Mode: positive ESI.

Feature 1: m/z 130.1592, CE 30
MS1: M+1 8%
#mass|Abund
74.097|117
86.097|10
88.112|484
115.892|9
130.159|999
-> Composition C8H20N+; not identified further. Likely class: Organonitrogen compounds. RT = 6.1 min.
Fragment ions: 130.159 = C8H20N+ (precursor); 88.112 = C5H14N+ (loss of C3H6); 74.097 = C4H12N+ (loss of C4H8)

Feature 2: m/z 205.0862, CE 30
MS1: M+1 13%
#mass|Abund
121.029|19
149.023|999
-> Composition C12H13O3+; not identified further. Possibly formed in the source. RT = 6.1 min.
Fragment ions: 149.023 = C8H5O3+ (loss of C4H8)

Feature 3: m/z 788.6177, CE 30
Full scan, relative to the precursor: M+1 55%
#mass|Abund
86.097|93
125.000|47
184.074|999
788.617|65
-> [M+H]+ of PC 36:1, C44H86NO8P. RT = 6.1 min.
Fragment ions: 788.617 = C44H87NO8P+ (precursor); 184.074 = C5H15NO4P+; 125.000 = C2H6O4P+; 86.097 = C5H12N+

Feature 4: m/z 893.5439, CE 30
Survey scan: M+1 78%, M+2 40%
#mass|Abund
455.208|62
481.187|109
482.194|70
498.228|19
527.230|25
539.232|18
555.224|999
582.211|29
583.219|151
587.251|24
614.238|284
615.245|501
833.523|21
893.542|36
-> Unknown. RT = 6.1 min

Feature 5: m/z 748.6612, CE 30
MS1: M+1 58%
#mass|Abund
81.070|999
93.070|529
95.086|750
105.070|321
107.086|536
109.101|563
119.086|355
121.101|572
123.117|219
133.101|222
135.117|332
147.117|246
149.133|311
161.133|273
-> Tentative composition C50H86NO3+. RT = 6.1 min.
Fragment ions: 161.133 = C12H17+; 149.133 = C11H17+; 147.117 = C11H15+; 133.101 = C10H13+; 119.086 = C9H11+; 109.101 = C8H13+; 107.086 = C8H11+; 105.070 = C8H9+; 95.086 = C7H11+; 93.070 = C7H9+; 81.070 = C6H9+

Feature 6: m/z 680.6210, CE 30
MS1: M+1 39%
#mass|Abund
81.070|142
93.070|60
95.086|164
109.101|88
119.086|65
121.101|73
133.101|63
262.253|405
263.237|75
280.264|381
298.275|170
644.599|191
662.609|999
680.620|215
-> Composition C42H82NO5+; not identified further. Likely class: Sphingolipids. RT = 6.1 min.
Fragment ions: 680.620 = C42H82NO5+ (precursor); 662.609 = C42H80NO4+ (loss of H2O); 644.599 = C42H78NO3+ (loss of 2 H2O); 298.275 = C18H36NO2+; 280.264 = C18H34NO+; 263.237 = C18H31O+; 262.253 = C18H32N+; 133.101 = C10H13+; 119.086 = C9H11+; 109.101 = C8H13+; 95.086 = C7H11+; 93.070 = C7H9+; 81.070 = C6H9+

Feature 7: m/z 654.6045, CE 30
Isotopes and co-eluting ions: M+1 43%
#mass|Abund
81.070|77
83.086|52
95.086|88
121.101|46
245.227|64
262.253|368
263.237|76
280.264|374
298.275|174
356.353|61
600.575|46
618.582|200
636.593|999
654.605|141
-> Composition C40H80NO5+; not identified further. Likely class: Sphingolipids. RT = 6.1 min.
Fragment ions: 654.605 = C40H80NO5+ (precursor); 636.593 = C40H78NO4+ (loss of H2O); 618.582 = C40H76NO3+ (loss of 2 H2O); 356.353 = C22H46NO2+; 298.275 = C18H36NO2+; 280.264 = C18H34NO+; 263.237 = C18H31O+; 262.253 = C18H32N+; 245.227 = C18H29+; 95.086 = C7H11+; 83.086 = C6H11+; 81.070 = C6H9+

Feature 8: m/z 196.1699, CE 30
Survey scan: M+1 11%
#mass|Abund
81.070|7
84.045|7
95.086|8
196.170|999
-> Composition C12H22NO+; not identified further. RT = 6.2 min.
Fragment ions: 196.170 = C12H22NO+ (precursor); 95.086 = C7H11+; 84.045 = C4H6NO+; 81.070 = C6H9+

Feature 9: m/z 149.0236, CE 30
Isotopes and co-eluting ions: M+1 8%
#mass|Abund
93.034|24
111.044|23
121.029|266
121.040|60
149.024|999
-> Composition C8H5O3+; not identified further. RT = 6.2 min.
Fragment ions: 149.024 = C8H5O3+ (precursor); 121.029 = C7H5O2+ (loss of CO); 93.034 = C6H5O+ (loss of C2O2)

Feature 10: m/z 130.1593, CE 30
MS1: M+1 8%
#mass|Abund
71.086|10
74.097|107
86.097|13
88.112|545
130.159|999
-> Composition C8H20N+; not identified further. RT = 6.2 min.
Fragment ions: 130.159 = C8H20N+ (precursor); 88.112 = C5H14N+ (loss of C3H6); 74.097 = C4H12N+ (loss of C4H8)

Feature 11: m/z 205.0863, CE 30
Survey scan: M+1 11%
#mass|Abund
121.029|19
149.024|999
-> Composition C12H13O3+; not identified further. Possibly formed in the source. RT = 6.2 min.
Fragment ions: 149.024 = C8H5O3+ (loss of C4H8)

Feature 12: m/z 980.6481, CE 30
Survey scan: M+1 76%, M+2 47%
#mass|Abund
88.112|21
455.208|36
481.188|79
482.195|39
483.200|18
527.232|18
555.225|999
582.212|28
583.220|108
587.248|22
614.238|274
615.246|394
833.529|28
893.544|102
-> Unassigned. RT = 6.2 min

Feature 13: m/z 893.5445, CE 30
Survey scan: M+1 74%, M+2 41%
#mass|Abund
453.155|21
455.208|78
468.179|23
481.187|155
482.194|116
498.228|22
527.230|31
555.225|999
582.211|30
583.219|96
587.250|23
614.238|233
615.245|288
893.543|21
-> Not annotated. RT = 6.2 min

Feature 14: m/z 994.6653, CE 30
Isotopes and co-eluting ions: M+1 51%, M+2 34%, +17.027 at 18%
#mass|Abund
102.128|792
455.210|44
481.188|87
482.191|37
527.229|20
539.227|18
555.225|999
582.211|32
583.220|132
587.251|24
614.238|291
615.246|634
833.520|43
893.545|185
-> No annotation. RT = 6.2 min

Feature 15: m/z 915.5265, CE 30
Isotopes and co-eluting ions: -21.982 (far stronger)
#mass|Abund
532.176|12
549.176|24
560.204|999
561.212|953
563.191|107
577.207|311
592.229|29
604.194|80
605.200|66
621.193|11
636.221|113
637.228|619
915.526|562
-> Not annotated. RT = 6.2 min

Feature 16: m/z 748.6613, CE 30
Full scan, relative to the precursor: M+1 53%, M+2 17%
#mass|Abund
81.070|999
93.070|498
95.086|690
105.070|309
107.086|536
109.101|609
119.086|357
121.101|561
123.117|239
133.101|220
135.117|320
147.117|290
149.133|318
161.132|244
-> Tentative composition C50H86NO3+. RT = 6.2 min.
Fragment ions: 161.132 = C12H17+; 149.133 = C11H17+; 147.117 = C11H15+; 133.101 = C10H13+; 119.086 = C9H11+; 109.101 = C8H13+; 107.086 = C8H11+; 105.070 = C8H9+; 95.086 = C7H11+; 93.070 = C7H9+; 81.070 = C6H9+

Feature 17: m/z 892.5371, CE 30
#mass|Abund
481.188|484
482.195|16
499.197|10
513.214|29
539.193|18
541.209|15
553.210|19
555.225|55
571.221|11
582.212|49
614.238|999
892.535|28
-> No annotation. RT = 6.2 min

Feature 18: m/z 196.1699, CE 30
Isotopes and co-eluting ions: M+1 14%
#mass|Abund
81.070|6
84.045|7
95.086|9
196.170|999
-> Composition C12H22NO+; not identified further. RT = 6.2 min.
Fragment ions: 196.170 = C12H22NO+ (precursor); 95.086 = C7H11+; 84.045 = C4H6NO+; 81.070 = C6H9+

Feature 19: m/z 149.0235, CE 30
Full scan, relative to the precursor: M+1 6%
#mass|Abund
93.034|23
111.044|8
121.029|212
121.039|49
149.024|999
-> Composition C8H5O3+; not identified further. RT = 6.2 min.
Fragment ions: 149.024 = C8H5O3+ (precursor); 121.029 = C7H5O2+ (loss of CO); 93.034 = C6H5O+ (loss of C2O2)

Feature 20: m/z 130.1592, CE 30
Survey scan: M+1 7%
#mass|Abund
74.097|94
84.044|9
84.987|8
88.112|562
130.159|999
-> Composition C8H20N+; not identified further. Likely class: Organonitrogen compounds. RT = 6.2 min.
Fragment ions: 130.159 = C8H20N+ (precursor); 88.112 = C5H14N+ (loss of C3H6); 74.097 = C4H12N+ (loss of C4H8)

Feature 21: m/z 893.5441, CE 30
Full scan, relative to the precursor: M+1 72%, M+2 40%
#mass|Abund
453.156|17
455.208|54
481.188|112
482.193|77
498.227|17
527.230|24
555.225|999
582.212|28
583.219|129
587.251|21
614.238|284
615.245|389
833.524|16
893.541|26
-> No annotation. RT = 6.2 min

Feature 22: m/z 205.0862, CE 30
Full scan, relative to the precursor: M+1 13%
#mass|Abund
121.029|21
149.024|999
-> Composition C12H13O3+; not identified further. RT = 6.2 min.
Fragment ions: 149.024 = C8H5O3+ (loss of C4H8)

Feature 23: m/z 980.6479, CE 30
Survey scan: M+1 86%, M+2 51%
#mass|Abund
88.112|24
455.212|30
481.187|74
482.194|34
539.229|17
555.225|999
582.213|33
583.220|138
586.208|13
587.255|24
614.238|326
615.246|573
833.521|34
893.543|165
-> Unknown. RT = 6.2 min

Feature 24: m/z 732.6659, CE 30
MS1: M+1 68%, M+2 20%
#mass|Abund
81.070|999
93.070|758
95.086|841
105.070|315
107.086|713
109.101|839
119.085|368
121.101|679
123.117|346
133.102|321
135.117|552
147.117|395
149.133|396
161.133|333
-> Likely formula C50H82O2 ([M+NH4]+, ion C50H86NO2+). Likely class: Prenol lipids. RT = 6.2 min.
Fragment ions: 161.133 = C12H17+; 149.133 = C11H17+; 147.117 = C11H15+; 133.102 = C10H13+; 119.085 = C9H11+; 109.101 = C8H13+; 107.086 = C8H11+; 105.070 = C8H9+; 95.086 = C7H11+; 93.070 = C7H9+; 81.070 = C6H9+

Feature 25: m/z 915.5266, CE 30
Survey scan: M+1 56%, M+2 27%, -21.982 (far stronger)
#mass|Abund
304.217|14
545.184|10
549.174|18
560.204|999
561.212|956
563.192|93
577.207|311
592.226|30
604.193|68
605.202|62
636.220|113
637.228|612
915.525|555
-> No confident match or formula. RT = 6.2 min

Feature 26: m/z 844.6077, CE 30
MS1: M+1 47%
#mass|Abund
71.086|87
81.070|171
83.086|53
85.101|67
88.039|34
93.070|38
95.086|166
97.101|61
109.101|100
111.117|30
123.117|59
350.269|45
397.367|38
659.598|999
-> Fragments are those of a phosphatidylserine. Mass fits PS 40:2, C46H86NO10P, as [M+H]+. RT = 6.2 min.
Fragment ions: 659.598 = C43H79O4+; 350.269 = C21H36NO3+; 109.101 = C8H13+; 97.101 = C7H13+; 95.086 = C7H11+; 85.101 = C6H13+; 83.086 = C6H11+; 81.070 = C6H9+; 71.086 = C5H11+

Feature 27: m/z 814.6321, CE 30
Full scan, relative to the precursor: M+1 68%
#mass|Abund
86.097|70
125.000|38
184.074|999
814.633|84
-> Likely formula C46H88NO8P ([M+H]+, ion C46H89NO8P+). Likely class: Glycerophospholipids. RT = 6.2 min.
Fragment ions: 814.633 = C46H89NO8P+ (precursor); 184.074 = C5H15NO4P+; 86.097 = C5H12N+

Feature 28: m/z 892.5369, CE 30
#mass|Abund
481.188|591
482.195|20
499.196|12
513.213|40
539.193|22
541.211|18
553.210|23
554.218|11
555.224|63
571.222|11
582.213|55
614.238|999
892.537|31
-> No annotation. RT = 6.2 min

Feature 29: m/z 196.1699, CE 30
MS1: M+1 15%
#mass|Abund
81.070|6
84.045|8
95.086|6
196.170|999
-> Composition C12H22NO+; not identified further. RT = 6.2 min.
Fragment ions: 196.170 = C12H22NO+ (precursor); 95.086 = C7H11+; 84.045 = C4H6NO+; 81.070 = C6H9+

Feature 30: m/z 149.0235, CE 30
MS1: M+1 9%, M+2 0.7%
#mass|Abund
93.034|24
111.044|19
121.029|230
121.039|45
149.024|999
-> Composition C8H5O3+; not identified further. RT = 6.2 min.
Fragment ions: 149.024 = C8H5O3+ (precursor); 121.029 = C7H5O2+ (loss of CO); 93.034 = C6H5O+ (loss of C2O2)

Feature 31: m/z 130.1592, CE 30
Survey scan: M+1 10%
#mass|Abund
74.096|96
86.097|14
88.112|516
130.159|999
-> Composition C8H20N+; not identified further. RT = 6.2 min.
Fragment ions: 130.159 = C8H20N+ (precursor); 88.112 = C5H14N+ (loss of C3H6); 74.096 = C4H12N+ (loss of C4H8)

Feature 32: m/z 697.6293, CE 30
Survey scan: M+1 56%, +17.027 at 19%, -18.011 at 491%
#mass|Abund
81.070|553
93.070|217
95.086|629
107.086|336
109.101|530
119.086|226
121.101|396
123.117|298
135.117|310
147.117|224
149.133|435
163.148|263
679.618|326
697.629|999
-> Tentative composition C50H81O+. RT = 6.2 min.
Fragment ions: 697.629 = C50H81O+ (precursor); 679.618 = C50H79+ (loss of H2O); 163.148 = C12H19+; 149.133 = C11H17+; 147.117 = C11H15+; 119.086 = C9H11+; 109.101 = C8H13+; 107.086 = C8H11+; 95.086 = C7H11+; 93.070 = C7H9+; 81.070 = C6H9+

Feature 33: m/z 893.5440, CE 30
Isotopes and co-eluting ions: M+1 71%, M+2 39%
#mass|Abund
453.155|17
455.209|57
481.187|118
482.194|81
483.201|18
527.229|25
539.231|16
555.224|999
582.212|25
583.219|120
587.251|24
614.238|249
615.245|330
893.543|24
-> Unassigned. RT = 6.2 min

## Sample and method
Organism: Arabidopsis thaliana
Instrument: Thermo Q Exactive HF hybrid Orbitrap
Method: lipidomics, CSH C18, positive mode
Material: plant tissue
Title: Arabidopsis Nit1 knockout metabolomics
Repository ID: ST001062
